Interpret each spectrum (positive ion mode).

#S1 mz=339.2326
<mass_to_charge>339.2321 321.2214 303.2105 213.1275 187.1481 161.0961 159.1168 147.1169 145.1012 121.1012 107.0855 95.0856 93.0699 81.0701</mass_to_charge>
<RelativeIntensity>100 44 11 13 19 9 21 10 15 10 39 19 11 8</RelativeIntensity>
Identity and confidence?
Tentative composition C23H31O2+. Elutes at 5.0 min.
Peak formulas, by exact mass: 81.0701 = C6H9+; 93.0699 = C7H9+; 95.0856 = C7H11+; 107.0855 = C8H11+; 161.0961 = C11H13O+; 187.1481 = C14H19+; 213.1275 = C15H17O+; 303.2105 = C23H27+ (2 H2O lost); 321.2214 = C23H29O+ (H2O lost); 339.2321 = precursor
Candidates, with the chance of each: Rostafuroxin, CC12CCC(O)CC1CCC1C2CCC2(C)C(O)(c3ccoc3)CCC12O as [M+H-2H2O]+, p=8%; Digitoxigenin, CC12CCC(O)CC1CCC1C2CCC2(C)C(C3=CC(=O)OC3)CCC12O as [M+H-2H2O]+, p=5%; beta-Anhydroepidigitoxigenin, CC12CCC3C(CCC4CC(O)CCC43C)C1=CCC2C1=CC(=O)OC1 as [M+H-H2O]+, p=4%; something else, p=83%

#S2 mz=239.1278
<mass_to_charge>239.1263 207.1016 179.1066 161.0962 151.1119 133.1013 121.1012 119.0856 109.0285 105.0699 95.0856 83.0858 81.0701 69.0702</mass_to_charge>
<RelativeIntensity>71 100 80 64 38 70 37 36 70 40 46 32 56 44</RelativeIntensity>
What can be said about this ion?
No confident match or formula. Elutes at 5.0 min.

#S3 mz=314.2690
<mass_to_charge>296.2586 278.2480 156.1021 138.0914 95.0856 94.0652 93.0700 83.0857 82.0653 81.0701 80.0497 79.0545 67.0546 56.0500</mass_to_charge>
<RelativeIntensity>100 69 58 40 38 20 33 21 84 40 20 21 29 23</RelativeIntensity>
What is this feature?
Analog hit: SPB 17:1;O2 | [M+H]+ | delta +27.9949 | +CO. That gives C18H35NO3 ([M+H]+). The scaffold is a hypothesis. Elutes at 5.0 min.
Peak formulas, by exact mass: 56.0500 = C3H6N+; 67.0546 = C5H7+; 79.0545 = C6H7+; 81.0701 = C6H9+; 82.0653 = C5H8N+; 83.0857 = C6H11+; 93.0700 = C7H9+; 95.0856 = C7H11+; 138.0914 = C8H12NO+; 278.2480 = C18H32NO+ (2 H2O lost); 296.2586 = C18H34NO2+ (H2O lost)

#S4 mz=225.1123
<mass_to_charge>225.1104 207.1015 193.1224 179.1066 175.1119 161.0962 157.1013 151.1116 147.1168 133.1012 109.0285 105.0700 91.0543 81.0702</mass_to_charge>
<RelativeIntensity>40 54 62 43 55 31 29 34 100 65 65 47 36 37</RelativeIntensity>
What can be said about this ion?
The ion is C12H17O4+. Elutes at 5.0 min.
Peak formulas, by exact mass: 81.0702 = C6H9+; 91.0543 = C7H7+; 105.0700 = C8H9+; 109.0285 = C6H5O2+; 151.1116 = C10H15O+ (C2H2O3 lost); 161.0962 = C11H13O+ (CH2O2 + H2O lost); 179.1066 = C11H15O2+ (CH2O2 lost); 207.1015 = C12H15O3+ (H2O lost); 225.1104 = precursor

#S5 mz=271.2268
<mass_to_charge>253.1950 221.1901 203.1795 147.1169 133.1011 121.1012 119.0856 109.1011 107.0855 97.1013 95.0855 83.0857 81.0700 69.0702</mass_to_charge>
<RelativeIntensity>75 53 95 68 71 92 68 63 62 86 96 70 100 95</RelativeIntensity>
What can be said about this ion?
The ion is C16H31O3+. Elutes at 5.0 min.
Peak formulas, by exact mass: 69.0702 = C5H9+; 81.0700 = C6H9+; 83.0857 = C6H11+; 95.0855 = C7H11+; 97.1013 = C7H13+; 107.0855 = C8H11+; 109.1011 = C8H13+; 119.0856 = C9H11+; 203.1795 = C15H23+ (CH8O3 lost); 221.1901 = C15H25O+ (CH6O2 lost)

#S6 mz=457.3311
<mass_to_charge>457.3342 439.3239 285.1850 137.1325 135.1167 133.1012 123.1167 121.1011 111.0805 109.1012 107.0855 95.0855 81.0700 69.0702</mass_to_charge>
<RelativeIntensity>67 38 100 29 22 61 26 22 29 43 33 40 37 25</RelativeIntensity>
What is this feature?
Level 3: related to the [M+H]+ ion of Ergosterol peroxide, CC(C)C(C)C=CC(C)C1CCC2C1(C)CCC1C23C=CC2(CC(O)CCC12C)OO3, with +CO (+27.9949 Da). Ion C29H45O4+, neutral C29H44O4. The link is tentative. Elutes at 5.1 min.
Peak formulas, by exact mass: 69.0702 = C5H9+; 81.0700 = C6H9+; 95.0855 = C7H11+; 107.0855 = C8H11+; 109.1012 = C8H13+; 111.0805 = C7H11O+; 123.1167 = C9H15+; 137.1325 = C10H17+; 457.3342 = precursor

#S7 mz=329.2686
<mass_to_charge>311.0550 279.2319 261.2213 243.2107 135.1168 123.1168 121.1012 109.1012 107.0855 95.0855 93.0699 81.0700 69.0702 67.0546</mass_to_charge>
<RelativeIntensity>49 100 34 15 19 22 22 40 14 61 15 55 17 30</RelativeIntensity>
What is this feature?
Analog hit: FA 18:1;O methyl ester | [M+H-H2O]+ | delta +34.0055 | +H2O2. Ion formula C19H37O4+. The link is tentative. Elutes at 5.1 min.
Peak formulas, by exact mass: 67.0546 = C5H7+; 69.0702 = C5H9+; 81.0700 = C6H9+; 93.0699 = C7H9+; 95.0855 = C7H11+; 107.0855 = C8H11+; 109.1012 = C8H13+; 123.1168 = C9H15+; 279.2319 = C18H31O2+ (CH6O2 lost)

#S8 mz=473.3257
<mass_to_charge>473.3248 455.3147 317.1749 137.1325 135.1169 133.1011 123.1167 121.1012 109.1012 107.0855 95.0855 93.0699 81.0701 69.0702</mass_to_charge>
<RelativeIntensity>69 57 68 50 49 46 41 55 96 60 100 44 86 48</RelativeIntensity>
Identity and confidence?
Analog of Ergosterol peroxide (CC(C)C(C)C=CC(C)C1CCC2C1(C)CCC1C23C=CC2(CC(O)CCC12C)OO3); mass difference +43.9898, +CO2. That gives C29H44O5 ([M+H]+). Treat the relationship as a lead only. Elutes at 5.1 min.
Peak formulas, by exact mass: 69.0702 = C5H9+; 81.0701 = C6H9+; 93.0699 = C7H9+; 95.0855 = C7H11+; 107.0855 = C8H11+; 109.1012 = C8H13+; 123.1167 = C9H15+; 137.1325 = C10H17+; 455.3147 = C29H43O4+ (H2O lost); 473.3248 = precursor

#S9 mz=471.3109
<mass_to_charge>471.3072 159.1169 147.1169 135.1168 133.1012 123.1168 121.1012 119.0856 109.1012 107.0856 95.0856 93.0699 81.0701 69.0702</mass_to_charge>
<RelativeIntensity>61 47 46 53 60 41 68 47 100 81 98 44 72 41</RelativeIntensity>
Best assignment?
No confident match or formula. Elutes at 5.1 min.

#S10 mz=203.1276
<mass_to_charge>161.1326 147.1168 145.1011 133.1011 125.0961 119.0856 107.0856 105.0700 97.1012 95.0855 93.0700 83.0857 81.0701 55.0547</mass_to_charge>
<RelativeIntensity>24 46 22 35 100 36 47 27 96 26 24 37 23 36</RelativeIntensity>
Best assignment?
Likely formula C10H18O4 ([M+H]+, ion C10H19O4+). Elutes at 5.2 min.
Peak formulas, by exact mass: 55.0547 = C4H7+; 81.0701 = C6H9+; 83.0857 = C6H11+; 93.0700 = C7H9+; 95.0855 = C7H11+; 97.1012 = C7H13+; 105.0700 = C8H9+ (C2H10O4 lost); 107.0856 = C8H11+ (C2H8O4 lost); 119.0856 = C9H11+ (CH8O4 lost); 125.0961 = C8H13O+ (C2H6O3 lost)
Candidates for C10H18O4 [M+H]+, with the chance of each: COC(=O)CCCCCCCC(=O)O, p=16%; Sebacic acid, O=C(O)CCCCCCCCC(=O)O, p=15%; something else, p=69%

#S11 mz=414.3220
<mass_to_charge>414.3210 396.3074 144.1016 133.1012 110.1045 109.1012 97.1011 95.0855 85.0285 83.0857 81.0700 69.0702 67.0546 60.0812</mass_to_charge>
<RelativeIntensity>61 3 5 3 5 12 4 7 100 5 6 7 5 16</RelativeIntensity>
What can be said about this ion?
Fragments are those of a acylcarnitine. Mass fits CAR 16:1;O, C23H43NO5, as [M+H]+. Elutes at 5.2 min.
Peak formulas, by exact mass: 60.0812 = C3H10N+; 67.0546 = C5H7+; 69.0702 = C5H9+; 81.0700 = C6H9+; 83.0857 = C6H11+; 85.0285 = C4H5O2+; 95.0855 = C7H11+; 109.1012 = C8H13+; 144.1016 = C7H14NO2+; 414.3210 = precursor

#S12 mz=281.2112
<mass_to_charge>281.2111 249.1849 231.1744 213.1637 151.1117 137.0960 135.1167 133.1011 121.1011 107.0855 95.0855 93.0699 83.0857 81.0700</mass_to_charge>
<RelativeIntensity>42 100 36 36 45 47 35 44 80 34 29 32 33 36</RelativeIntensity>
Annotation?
The ion is C17H29O3+. Elutes at 5.2 min.
Peak formulas, by exact mass: 81.0700 = C6H9+; 83.0857 = C6H11+; 93.0699 = C7H9+; 95.0855 = C7H11+; 107.0855 = C8H11+; 137.0960 = C9H13O+; 151.1117 = C10H15O+; 213.1637 = C16H21+ (CH8O3 lost); 231.1744 = C16H23O+ (CH6O2 lost); 249.1849 = C16H25O2+ (CH4O lost); 281.2111 = precursor

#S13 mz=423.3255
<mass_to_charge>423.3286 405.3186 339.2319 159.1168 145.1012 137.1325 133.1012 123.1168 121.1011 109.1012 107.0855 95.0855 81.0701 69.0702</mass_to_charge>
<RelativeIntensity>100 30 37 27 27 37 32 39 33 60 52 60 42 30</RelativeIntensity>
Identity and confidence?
Unknown. Elutes at 5.2 min.

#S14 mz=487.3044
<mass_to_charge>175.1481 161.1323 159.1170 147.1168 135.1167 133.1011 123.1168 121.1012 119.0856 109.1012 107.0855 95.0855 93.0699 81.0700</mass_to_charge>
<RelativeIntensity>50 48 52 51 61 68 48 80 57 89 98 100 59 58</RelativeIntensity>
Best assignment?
Likely formula C27H44O6 ([M+Na]+, ion C27H44NaO6+). Likely class: Steroids and steroid derivatives. Elutes at 5.2 min.
Peak formulas, by exact mass: 81.0700 = C6H9+; 93.0699 = C7H9+; 95.0855 = C7H11+; 107.0855 = C8H11+; 109.1012 = C8H13+; 119.0856 = C9H11+; 123.1168 = C9H15+; 161.1323 = C12H17+; 175.1481 = C13H19+
Candidates for C27H44O6 [M+Na]+, with the chance of each: CC(C)(O)CCC(O)C(C)(O)C1CCC2C3=CC(=O)C4CC(O)C(O)CC4(C)C3CCC21C, p=5%; Ecdysone, CC(C(O)CCC(C)(C)O)C1CCC2(O)C3=CC(=O)C4CC(O)C(O)CC4(C)C3CCC12C, p=4%; Ponasterone A, CC(C)CCC(O)C(C)(O)C1CCC2(O)C3=CC(=O)C4CC(O)C(O)CC4(C)C3CCC12C, p=3%; 2-Deoxy-20-hydroxyecdysone, CC(C)(O)CCC(O)C(C)(O)C1CCC2(O)C3=CC(=O)C4CC(O)CCC4(C)C3CCC12C, p=3%; something else, p=85%

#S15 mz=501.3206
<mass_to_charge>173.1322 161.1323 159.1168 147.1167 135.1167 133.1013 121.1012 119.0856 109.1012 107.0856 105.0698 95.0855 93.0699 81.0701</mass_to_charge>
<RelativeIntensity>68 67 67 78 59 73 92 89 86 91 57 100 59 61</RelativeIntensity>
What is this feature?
The ion is C30H45O6+. Elutes at 5.2 min.
Peak formulas, by exact mass: 81.0701 = C6H9+; 93.0699 = C7H9+; 95.0855 = C7H11+; 105.0698 = C8H9+; 107.0856 = C8H11+; 109.1012 = C8H13+; 119.0856 = C9H11+; 161.1323 = C12H17+; 173.1322 = C13H17+

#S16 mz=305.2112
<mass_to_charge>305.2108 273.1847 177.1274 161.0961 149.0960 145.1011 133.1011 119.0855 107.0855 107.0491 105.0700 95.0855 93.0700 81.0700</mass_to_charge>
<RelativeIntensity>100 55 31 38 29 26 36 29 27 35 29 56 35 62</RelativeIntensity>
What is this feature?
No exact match. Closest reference: FA 18:4;O ([M+H-H2O]+ 275.2006), shifted by +30.0106 (+CH2O). Ion formula C19H29O3+. The formula is firmer than the structure. Elutes at 5.3 min.
Peak formulas, by exact mass: 81.0700 = C6H9+; 93.0700 = C7H9+; 95.0855 = C7H11+; 105.0700 = C8H9+; 107.0491 = C7H7O+; 107.0855 = C8H11+; 119.0855 = C9H11+; 149.0960 = C10H13O+; 161.0961 = C11H13O+; 177.1274 = C12H17O+; 305.2108 = precursor

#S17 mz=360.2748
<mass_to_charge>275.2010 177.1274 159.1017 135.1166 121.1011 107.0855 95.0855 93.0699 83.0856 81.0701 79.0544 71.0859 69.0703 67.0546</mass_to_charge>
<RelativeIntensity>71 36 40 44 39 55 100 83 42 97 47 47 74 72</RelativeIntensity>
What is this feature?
The ion is C19H38NO5+. Likely class: Fatty Acyls. Elutes at 5.3 min.
Peak formulas, by exact mass: 67.0546 = C5H7+; 69.0703 = C5H9+; 71.0859 = C5H11+; 79.0544 = C6H7+; 81.0701 = C6H9+; 83.0856 = C6H11+; 93.0699 = C7H9+; 95.0855 = C7H11+; 107.0855 = C8H11+; 159.1017 = C8H15O3+; 177.1274 = C12H17O+; 275.2010 = C18H27O2+ (CH11NO3 lost)

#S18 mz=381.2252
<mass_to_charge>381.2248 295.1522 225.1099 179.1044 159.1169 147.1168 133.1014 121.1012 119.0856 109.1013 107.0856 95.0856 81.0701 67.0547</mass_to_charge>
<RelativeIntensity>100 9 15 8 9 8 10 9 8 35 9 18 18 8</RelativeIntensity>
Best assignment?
The ion is C19H34NaO6+. This ion alone may not settle the call. Elutes at 5.4 min.
Peak formulas, by exact mass: 67.0547 = C5H7+; 81.0701 = C6H9+; 95.0856 = C7H11+; 107.0856 = C8H11+; 109.1013 = C8H13+; 119.0856 = C9H11+; 179.1044 = C9H16NaO2+; 225.1099 = C10H18NaO4+; 295.1522 = C14H24NaO5+ (C5H10O lost); 381.2248 = precursor

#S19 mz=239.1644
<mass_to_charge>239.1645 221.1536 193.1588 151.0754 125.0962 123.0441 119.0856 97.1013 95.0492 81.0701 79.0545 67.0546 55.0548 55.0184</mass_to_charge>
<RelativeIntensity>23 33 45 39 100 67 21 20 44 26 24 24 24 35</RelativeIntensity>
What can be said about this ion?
The ion is C14H23O3+. Elutes at 5.4 min.
Peak formulas, by exact mass: 55.0184 = C3H3O+; 55.0548 = C4H7+; 67.0546 = C5H7+; 79.0545 = C6H7+; 81.0701 = C6H9+; 95.0492 = C6H7O+; 97.1013 = C7H13+; 119.0856 = C9H11+; 123.0441 = C7H7O2+; 125.0962 = C8H13O+; 151.0754 = C9H11O2+ (C5H12O lost); 193.1588 = C13H21O+ (CH2O2 lost); 221.1536 = C14H21O2+ (H2O lost); 239.1645 = precursor

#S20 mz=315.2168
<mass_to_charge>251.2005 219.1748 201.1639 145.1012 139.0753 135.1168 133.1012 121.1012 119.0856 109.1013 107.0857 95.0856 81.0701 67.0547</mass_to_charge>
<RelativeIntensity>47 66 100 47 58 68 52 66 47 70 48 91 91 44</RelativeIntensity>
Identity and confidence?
Likely formula C17H30O5 ([M+H]+, ion C17H31O5+). Elutes at 5.4 min.
Peak formulas, by exact mass: 67.0547 = C5H7+; 81.0701 = C6H9+; 95.0856 = C7H11+; 107.0857 = C8H11+; 109.1013 = C8H13+; 119.0856 = C9H11+; 139.0753 = C8H11O2+; 201.1639 = C15H21+; 219.1748 = C15H23O+ (C2H8O4 lost); 251.2005 = C16H27O2+ (CH2O2 + H2O lost)

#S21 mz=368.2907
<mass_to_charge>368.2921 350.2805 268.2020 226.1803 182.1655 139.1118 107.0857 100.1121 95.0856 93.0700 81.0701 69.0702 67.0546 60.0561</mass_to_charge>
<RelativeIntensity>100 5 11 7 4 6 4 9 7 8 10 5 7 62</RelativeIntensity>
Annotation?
Tentative composition C20H38N3O3+. Elutes at 5.4 min.
Peak formulas, by exact mass: 67.0546 = C5H7+; 69.0702 = C5H9+; 81.0701 = C6H9+; 93.0700 = C7H9+; 95.0856 = C7H11+; 100.1121 = C6H14N+; 107.0857 = C8H11+; 139.1118 = C9H15O+; 182.1655 = C10H20N3+; 226.1803 = C13H24NO2+; 268.2020 = C14H26N3O2+; 350.2805 = C20H36N3O2+ (H2O lost); 368.2921 = precursor

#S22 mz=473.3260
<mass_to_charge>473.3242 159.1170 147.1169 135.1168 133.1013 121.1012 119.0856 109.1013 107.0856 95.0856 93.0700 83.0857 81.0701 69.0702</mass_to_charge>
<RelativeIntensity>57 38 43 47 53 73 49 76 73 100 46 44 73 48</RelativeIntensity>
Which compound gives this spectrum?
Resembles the [M+H]+ spectrum of Ergosterol peroxide (CC(C)C(C)C=CC(C)C1CCC2C1(C)CCC1C23C=CC2(CC(O)CCC12C)OO3, m/z 429.3363); the precursor differs by +CO2. Formula C29H44O5, [M+H]+. Reads as a carboxyl group added. The formula is firmer than the structure. Elutes at 5.5 min.
Peak formulas, by exact mass: 69.0702 = C5H9+; 81.0701 = C6H9+; 83.0857 = C6H11+; 93.0700 = C7H9+; 95.0856 = C7H11+; 107.0856 = C8H11+; 109.1013 = C8H13+; 119.0856 = C9H11+; 473.3242 = precursor

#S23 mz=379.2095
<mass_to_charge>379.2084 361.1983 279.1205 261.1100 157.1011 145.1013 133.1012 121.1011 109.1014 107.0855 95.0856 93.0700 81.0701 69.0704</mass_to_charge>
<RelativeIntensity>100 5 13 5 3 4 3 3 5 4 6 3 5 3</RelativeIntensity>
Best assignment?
Likely formula C19H32O6 ([M+Na]+, ion C19H32NaO6+). Elutes at 5.5 min.
Peak formulas, by exact mass: 69.0704 = C5H9+; 81.0701 = C6H9+; 93.0700 = C7H9+; 95.0856 = C7H11+; 107.0855 = C8H11+; 109.1014 = C8H13+; 157.1011 = C12H13+; 261.1100 = C13H18NaO4+; 279.1205 = C13H20NaO5+; 361.1983 = C19H30NaO5+ (H2O lost); 379.2084 = precursor

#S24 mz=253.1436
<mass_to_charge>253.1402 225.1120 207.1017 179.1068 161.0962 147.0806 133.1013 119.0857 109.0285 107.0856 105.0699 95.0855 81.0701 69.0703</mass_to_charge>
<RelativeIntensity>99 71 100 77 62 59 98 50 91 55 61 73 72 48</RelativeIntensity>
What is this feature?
No annotation. Elutes at 5.5 min.

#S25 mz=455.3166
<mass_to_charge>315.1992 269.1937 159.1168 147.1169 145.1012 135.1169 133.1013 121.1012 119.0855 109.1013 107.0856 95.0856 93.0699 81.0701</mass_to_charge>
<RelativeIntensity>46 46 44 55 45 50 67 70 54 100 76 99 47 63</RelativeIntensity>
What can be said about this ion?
The ion is C29H43O4+. Elutes at 5.5 min.
Peak formulas, by exact mass: 81.0701 = C6H9+; 93.0699 = C7H9+; 95.0856 = C7H11+; 107.0856 = C8H11+; 109.1013 = C8H13+; 119.0855 = C9H11+

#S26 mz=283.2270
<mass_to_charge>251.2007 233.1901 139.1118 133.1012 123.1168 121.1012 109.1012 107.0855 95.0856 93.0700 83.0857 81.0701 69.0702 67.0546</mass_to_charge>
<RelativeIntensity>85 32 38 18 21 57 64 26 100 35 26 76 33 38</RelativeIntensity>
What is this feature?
The ion is C17H31O3+. Elutes at 5.6 min.
Peak formulas, by exact mass: 67.0546 = C5H7+; 69.0702 = C5H9+; 81.0701 = C6H9+; 83.0857 = C6H11+; 93.0700 = C7H9+; 95.0856 = C7H11+; 107.0855 = C8H11+; 109.1012 = C8H13+; 123.1168 = C9H15+; 139.1118 = C9H15O+; 233.1901 = C16H25O+ (CH6O2 lost); 251.2007 = C16H27O2+ (CH4O lost)

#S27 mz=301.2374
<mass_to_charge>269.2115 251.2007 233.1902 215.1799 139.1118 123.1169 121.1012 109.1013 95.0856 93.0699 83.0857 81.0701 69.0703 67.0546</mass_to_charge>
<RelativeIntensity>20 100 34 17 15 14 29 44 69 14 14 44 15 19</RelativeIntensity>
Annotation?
Likely formula C17H32O4 ([M+H]+, ion C17H33O4+). Likely class: Fatty Acyls. Elutes at 5.6 min.
Peak formulas, by exact mass: 67.0546 = C5H7+; 69.0703 = C5H9+; 81.0701 = C6H9+; 83.0857 = C6H11+; 93.0699 = C7H9+; 95.0856 = C7H11+; 109.1013 = C8H13+; 123.1169 = C9H15+; 139.1118 = C9H15O+; 215.1799 = C16H23+ (CH10O4 lost); 233.1902 = C16H25O+ (CH8O3 lost); 251.2007 = C16H27O2+ (CH6O2 lost); 269.2115 = C16H29O3+ (CH4O lost)
Candidates for C17H32O4 [M+H]+, with the chance of each: methyl 16-hydroxy-9-oxohexadecanoate, COC(=O)CCCCCCCC(=O)CCCCCCCO, p=49%; methyl 16-hydroxy-8-oxohexadecanoate, COC(=O)CCCCCCC(=O)CCCCCCCCO, p=5%; something else, p=46%

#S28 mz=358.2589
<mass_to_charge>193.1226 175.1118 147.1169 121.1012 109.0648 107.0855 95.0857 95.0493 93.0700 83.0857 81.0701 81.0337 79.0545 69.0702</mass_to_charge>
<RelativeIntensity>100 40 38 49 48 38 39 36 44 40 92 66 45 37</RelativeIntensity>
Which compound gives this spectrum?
The ion is C19H36NO5+. Elutes at 5.6 min.
Peak formulas, by exact mass: 69.0702 = C5H9+; 79.0545 = C6H7+; 81.0337 = C5H5O+; 81.0701 = C6H9+; 83.0857 = C6H11+; 93.0700 = C7H9+; 95.0493 = C6H7O+; 95.0857 = C7H11+; 107.0855 = C8H11+; 109.0648 = C7H9O+; 175.1118 = C12H15O+; 193.1226 = C12H17O2+

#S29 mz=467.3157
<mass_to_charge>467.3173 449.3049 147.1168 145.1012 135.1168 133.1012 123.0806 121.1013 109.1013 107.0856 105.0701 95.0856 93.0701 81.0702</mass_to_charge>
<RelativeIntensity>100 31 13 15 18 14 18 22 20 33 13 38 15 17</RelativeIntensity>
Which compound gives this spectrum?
Level 3: related to the [M+H-H2O]+ ion of enoxolone, CC1(C(=O)O)CCC2(C)CCC3(C)C(=CC(=O)C4C5(C)CCC(O)C(C)(C)C5CCC43C)C2C1, with +O -H2 (+13.9793 Da). Ion formula C30H43O4+. Most simply CH2 oxidized to a carbonyl, position undetermined. The formula is firmer than the structure. Elutes at 5.6 min.
Peak formulas, by exact mass: 81.0702 = C6H9+; 93.0701 = C7H9+; 95.0856 = C7H11+; 105.0701 = C8H9+; 107.0856 = C8H11+; 109.1013 = C8H13+; 123.0806 = C8H11O+; 449.3049 = C30H41O3+ (H2O lost); 467.3173 = precursor

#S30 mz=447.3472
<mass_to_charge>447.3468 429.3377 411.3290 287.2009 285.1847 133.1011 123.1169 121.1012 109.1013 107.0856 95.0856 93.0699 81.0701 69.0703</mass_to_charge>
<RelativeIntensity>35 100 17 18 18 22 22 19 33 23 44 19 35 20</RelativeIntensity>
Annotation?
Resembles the [M+H]+ spectrum of Ergosterol peroxide (CC(C)C(C)C=CC(C)C1CCC2C1(C)CCC1C23C=CC2(CC(O)CCC12C)OO3, m/z 429.3363); the precursor differs by +H2O. Ion formula C28H47O4+. Likely change: water added: a hydrated form, or a less dehydrated ion of the same compound. The scaffold is a hypothesis. Elutes at 5.6 min.
Peak formulas, by exact mass: 69.0703 = C5H9+; 81.0701 = C6H9+; 93.0699 = C7H9+; 95.0856 = C7H11+; 107.0856 = C8H11+; 109.1013 = C8H13+; 123.1169 = C9H15+; 287.2009 = C19H27O2+; 429.3377 = C28H45O3+ (H2O lost); 447.3468 = precursor

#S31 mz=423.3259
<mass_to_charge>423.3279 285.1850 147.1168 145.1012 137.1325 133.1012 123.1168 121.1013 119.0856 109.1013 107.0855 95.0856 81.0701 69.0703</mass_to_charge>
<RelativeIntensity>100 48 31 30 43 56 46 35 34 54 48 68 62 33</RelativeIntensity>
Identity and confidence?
The ion is C29H43O2+. Elutes at 5.6 min.
Peak formulas, by exact mass: 69.0703 = C5H9+; 81.0701 = C6H9+; 95.0856 = C7H11+; 107.0855 = C8H11+; 109.1013 = C8H13+; 119.0856 = C9H11+; 123.1168 = C9H15+; 137.1325 = C10H17+; 285.1850 = C19H25O2+; 423.3279 = precursor

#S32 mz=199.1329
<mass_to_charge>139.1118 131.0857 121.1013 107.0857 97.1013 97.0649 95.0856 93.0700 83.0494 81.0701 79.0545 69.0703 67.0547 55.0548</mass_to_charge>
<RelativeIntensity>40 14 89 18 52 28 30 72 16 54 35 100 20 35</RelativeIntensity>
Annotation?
The ion is C11H19O3+. Elutes at 5.6 min.
Peak formulas, by exact mass: 55.0548 = C4H7+; 67.0547 = C5H7+; 69.0703 = C5H9+; 79.0545 = C6H7+; 81.0701 = C6H9+; 83.0494 = C5H7O+; 93.0700 = C7H9+; 95.0856 = C7H11+; 97.0649 = C6H9O+; 97.1013 = C7H13+; 107.0857 = C8H11+ (C3H8O3 lost); 139.1118 = C9H15O+ (C2H4O2 lost)

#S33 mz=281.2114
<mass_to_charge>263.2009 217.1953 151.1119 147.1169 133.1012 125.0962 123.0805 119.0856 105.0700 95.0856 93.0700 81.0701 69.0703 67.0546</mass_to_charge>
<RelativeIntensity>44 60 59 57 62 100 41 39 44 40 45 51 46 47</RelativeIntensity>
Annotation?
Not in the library, but it fragments like FA 18:3;O offset by -14.0157 = -CH2. Ion C17H29O3+, neutral C17H28O3. Suggests one CH2 fewer (demethylated form or lower homolog). Treat the relationship as a lead only. Elutes at 5.7 min.
Peak formulas, by exact mass: 67.0546 = C5H7+; 69.0703 = C5H9+; 81.0701 = C6H9+; 93.0700 = C7H9+; 95.0856 = C7H11+; 105.0700 = C8H9+; 119.0856 = C9H11+; 123.0805 = C8H11O+; 125.0962 = C8H13O+; 151.1119 = C10H15O+; 263.2009 = C17H27O2+ (H2O lost)

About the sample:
Source given for the study: environmental samples
Acquired on: Q Exactive
This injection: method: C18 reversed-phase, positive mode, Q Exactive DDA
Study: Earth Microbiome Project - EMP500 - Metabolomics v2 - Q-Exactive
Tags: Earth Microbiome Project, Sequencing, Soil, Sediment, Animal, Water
